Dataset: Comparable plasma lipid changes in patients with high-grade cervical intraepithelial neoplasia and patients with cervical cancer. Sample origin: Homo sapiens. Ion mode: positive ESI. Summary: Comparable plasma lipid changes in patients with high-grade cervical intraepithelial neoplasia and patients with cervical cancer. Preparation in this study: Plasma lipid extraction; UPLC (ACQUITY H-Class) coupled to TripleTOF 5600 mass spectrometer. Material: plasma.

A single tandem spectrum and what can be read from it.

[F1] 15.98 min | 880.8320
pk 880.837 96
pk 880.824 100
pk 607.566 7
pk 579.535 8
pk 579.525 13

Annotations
F1 (880.8320): The ion is C55H110NO6+. Likely class: Glycerolipids.
Annotated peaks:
  579.535 C37H71O4+
  607.566 C39H75O4+
  880.824 precursor
  880.837 precursor
